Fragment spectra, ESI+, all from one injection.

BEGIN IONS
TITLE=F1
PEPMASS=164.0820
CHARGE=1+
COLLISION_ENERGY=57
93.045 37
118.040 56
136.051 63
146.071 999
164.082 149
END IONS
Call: C8H10N3O+; most likely C8H9N3O as [M+H]+. No structure assigned. Eluted at 99 s.
Peak formulas, by exact mass: 118.040 C6H4N3+ (loss of C2H6O) | 136.051 C6H6N3O+ (loss of C2H4) | 146.071 C8H8N3+ (loss of H2O) | 164.082 C8H10N3O+ precursor

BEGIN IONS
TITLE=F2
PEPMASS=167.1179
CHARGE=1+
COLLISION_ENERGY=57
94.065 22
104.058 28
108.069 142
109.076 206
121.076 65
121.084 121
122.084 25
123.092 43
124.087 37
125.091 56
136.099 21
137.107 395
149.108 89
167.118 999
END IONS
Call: Ion formula C9H15N2O+; adduct and structure open. Eluted at 98 s.
Peak formulas, by exact mass: 94.065 C6H8N+ (loss of C3H7NO) | 108.069 C6H8N2+• | 109.076 C6H9N2+ (loss of C3H6O) | 121.076 C7H9N2+ (loss of C2H6O) | 123.092 C7H11N2+ (loss of C2H4O) | 137.107 C8H13N2+ (loss of CH2O) | 149.108 C9H13N2+ (loss of H2O) | 167.118 C9H15N2O+ precursor

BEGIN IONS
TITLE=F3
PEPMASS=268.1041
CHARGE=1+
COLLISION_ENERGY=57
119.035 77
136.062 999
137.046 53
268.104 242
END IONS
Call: [M+H]+ of Adenosine (C10H13N5O4); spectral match. Nc1ncnc2c1ncn2C1OC(CO)C(O)C1O. Eluted at 100 s.
Peak formulas, by exact mass: 119.035 C5H3N4+ | 136.062 C5H6N5+ protonated adenine | 137.046 C5H5N4O+ | 268.104 C10H14N5O4+ precursor

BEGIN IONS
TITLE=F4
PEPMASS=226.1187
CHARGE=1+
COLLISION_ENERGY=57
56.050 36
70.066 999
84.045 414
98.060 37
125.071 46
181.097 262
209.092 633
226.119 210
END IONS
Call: C10H16N3O3+; most likely C10H15N3O3 as [M+H]+. No structure assigned. Class: Carboxylic acids and derivatives. Eluted at 97 s.
Peak formulas, by exact mass: 70.066 C4H8N+ | 84.045 C4H6NO+ | 125.071 C6H9N2O+ | 181.097 C9H13N2O2+ (loss of CH3NO) | 209.092 C10H13N2O3+ (loss of NH3) | 226.119 C10H16N3O3+ precursor
Chance of each structure for C10H15N3O3 [M+H]+: 0.20 NC(=O)CCC1NC(=O)C2CCCN2C1=O (in silico) | 0.04 NC(=O)C1CCC(=O)N2CCCC2C(=O)N1 | 0.03 NC(=O)C1CCCN1C(=O)C1CCC(=O)N1 | 0.73 none of these

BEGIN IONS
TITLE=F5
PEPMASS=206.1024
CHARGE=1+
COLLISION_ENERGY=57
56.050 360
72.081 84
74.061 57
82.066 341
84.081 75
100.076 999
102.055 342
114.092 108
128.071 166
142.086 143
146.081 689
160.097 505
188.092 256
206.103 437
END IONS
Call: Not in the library, but it fragments like a known compound (CC(=O)OC(C)C(NC(C)C(O)O)C(=O)O) offset by -30.0106 = -CH2O. Ion C8H16NO5+, neutral C8H15NO5. Treat the relationship as a lead only. Eluted at 97 s.
Peak formulas, by exact mass: 56.050 C3H6N+ | 74.061 C3H8NO+ | 82.066 C5H8N+ | 84.081 C5H10N+ | 100.076 C5H10NO+ | 102.055 C4H8NO2+ | 128.071 C6H10NO2+ (loss of C2H6O3) | 142.086 C7H12NO2+ (loss of CH2O2 + H2O) | 146.081 C6H12NO3+ (loss of C2H4O2) | 160.097 C7H14NO3+ (loss of CH2O2) | 188.092 C8H14NO4+ (loss of H2O) | 206.103 C8H16NO5+ precursor

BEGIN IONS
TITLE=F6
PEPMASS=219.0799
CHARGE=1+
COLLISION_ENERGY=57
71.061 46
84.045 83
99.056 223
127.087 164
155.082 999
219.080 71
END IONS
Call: C8H15N2O3S+; most likely C8H14N2O3S as [M+H]+. No structure assigned. Class: Carboxylic acids and derivatives. Eluted at 97 s.
Peak formulas, by exact mass: 71.061 C3H7N2+ | 84.045 C4H6NO+ | 99.056 C4H7N2O+ | 127.087 C6H11N2O+ (loss of C2H4O2S) | 155.082 C7H11N2O2+ (loss of CH4OS) | 219.080 C8H15N2O3S+ precursor
Chance of each structure for C8H14N2O3S [M+H]+: 0.10 CC1NC(=O)C(CC[S+](C)[O-])NC1=O (in silico) | 0.90 none of these

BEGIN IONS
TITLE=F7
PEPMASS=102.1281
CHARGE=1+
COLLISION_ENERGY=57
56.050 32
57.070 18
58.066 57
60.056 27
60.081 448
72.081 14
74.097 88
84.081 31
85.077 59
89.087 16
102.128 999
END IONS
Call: Ion formula C6H16N+; adduct and structure open. Class: Organonitrogen compounds. Eluted at 99 s.
Peak formulas, by exact mass: 57.070 C4H9+ (loss of C2H7N) | 58.066 C3H8N+ (loss of C3H8) | 60.081 C3H10N+ (loss of C3H6) | 74.097 C4H12N+ (loss of C2H4) | 102.128 C6H16N+ precursor

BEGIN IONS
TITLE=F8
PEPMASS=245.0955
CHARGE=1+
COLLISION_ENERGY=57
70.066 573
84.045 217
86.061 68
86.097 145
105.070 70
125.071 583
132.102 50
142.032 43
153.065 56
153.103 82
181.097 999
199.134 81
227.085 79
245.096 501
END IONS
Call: C10H17N2O3S+; most likely C10H16N2O3S as [M+H]+. No structure assigned. Eluted at 98 s.
Peak formulas, by exact mass: 70.066 C4H8N+ | 84.045 C4H6NO+ | 86.061 C4H8NO+ | 86.097 C5H12N+ | 105.070 C8H9+ | 125.071 C6H9N2O+ | 132.102 C6H14NO2+ | 142.032 C6H8NOS+ | 153.065 C7H9N2O2+ (loss of C3H8OS) | 153.103 C8H13N2O+ (loss of C2H4O2S) | 181.097 C9H13N2O2+ (loss of CH4OS) | 227.085 C10H15N2O2S+ (loss of H2O) | 245.096 C10H17N2O3S+ precursor
Chance of each structure for C10H16N2O3S [M+H]+: 0.49 Cyclo(L-Pro-OMet), C[S+]([O-])CCC1NC(=O)C2CCCN2C1=O | 0.51 none of these

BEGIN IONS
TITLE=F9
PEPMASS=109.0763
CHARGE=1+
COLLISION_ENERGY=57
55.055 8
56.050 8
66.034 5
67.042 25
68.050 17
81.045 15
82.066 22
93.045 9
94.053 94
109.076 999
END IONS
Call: Ion formula C6H9N2+; adduct and structure open. Class: Diazines. Eluted at 99 s.
Peak formulas, by exact mass: 55.055 C4H7+ (loss of C2H2N2) | 56.050 C3H6N+ (loss of C3H3N) | 66.034 C4H4N+ (loss of C2H5N) | 68.050 C4H6N+ (loss of C2H3N) | 81.045 C4H5N2+ (loss of C2H4) | 82.066 C5H8N+ (loss of HCN) | 93.045 C5H5N2+ (loss of CH4) | 94.053 C5H6N2+• | 109.076 C6H9N2+ precursor

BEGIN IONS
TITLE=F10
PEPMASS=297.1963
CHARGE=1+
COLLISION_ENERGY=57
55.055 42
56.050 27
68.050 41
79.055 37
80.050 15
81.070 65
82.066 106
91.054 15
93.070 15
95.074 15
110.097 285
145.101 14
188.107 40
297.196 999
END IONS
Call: Level 2: Palonosetron | C19H24N2O | [M+H]+ | O=C1c2cccc3c2C(CCC3)CN1C1CN2CCC1CC2. Eluted at 96 s.
Peak formulas, by exact mass: 55.055 C4H7+ | 56.050 C3H6N+ | 68.050 C4H6N+ | 79.055 C6H7+ | 81.070 C6H9+ | 82.066 C5H8N+ | 91.054 C7H7+ benzyl/tropylium | 93.070 C7H9+ | 110.097 C7H12N+ (piece *C1CN2CCC1CC2) | 145.101 C11H13+ | 188.107 C12H14NO+ (piece *N1CC2CCCc3cccc(c32)C1=O) | 297.196 C19H25N2O+ precursor

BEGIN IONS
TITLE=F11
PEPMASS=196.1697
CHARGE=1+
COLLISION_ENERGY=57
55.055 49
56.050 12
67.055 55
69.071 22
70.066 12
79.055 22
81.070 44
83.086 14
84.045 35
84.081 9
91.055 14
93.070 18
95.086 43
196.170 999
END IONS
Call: Ion formula C12H22NO+; adduct and structure open. Eluted at 96 s.
Peak formulas, by exact mass: 55.055 C4H7+ | 56.050 C3H6N+ | 67.055 C5H7+ | 69.071 C5H9+ | 70.066 C4H8N+ | 79.055 C6H7+ | 81.070 C6H9+ | 83.086 C6H11+ | 84.045 C4H6NO+ | 84.081 C5H10N+ | 91.055 C7H7+ | 93.070 C7H9+ | 95.086 C7H11+ | 196.170 C12H22NO+ precursor

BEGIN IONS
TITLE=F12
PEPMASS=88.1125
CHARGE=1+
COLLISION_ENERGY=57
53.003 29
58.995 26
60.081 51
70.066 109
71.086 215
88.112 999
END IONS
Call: Ion formula C5H14N+; adduct and structure open. Class: Organonitrogen compounds. Eluted at 98 s.
Peak formulas, by exact mass: 60.081 C3H10N+ (loss of C2H4) | 71.086 C5H11+ (loss of NH3) | 88.112 C5H14N+ precursor
Chance of each structure for C5H13N [M+H]+: 0.37 Isoamylamine, CC(C)CCN | 0.20 2-Methylbutylamine, CCC(C)CN | 0.14 Pentylamine, CCCCCN | 0.29 none of these

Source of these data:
MS platform: Thermo Q Exactive HF hybrid Orbitrap
Run type: medium control
Treatment: Palonosetronhydrochloride
Material: bacterial growth medium
Medium: Brain Heart Infusion
Dose: 20 µM
This injection: sample source: bacterial growth media
Dataset: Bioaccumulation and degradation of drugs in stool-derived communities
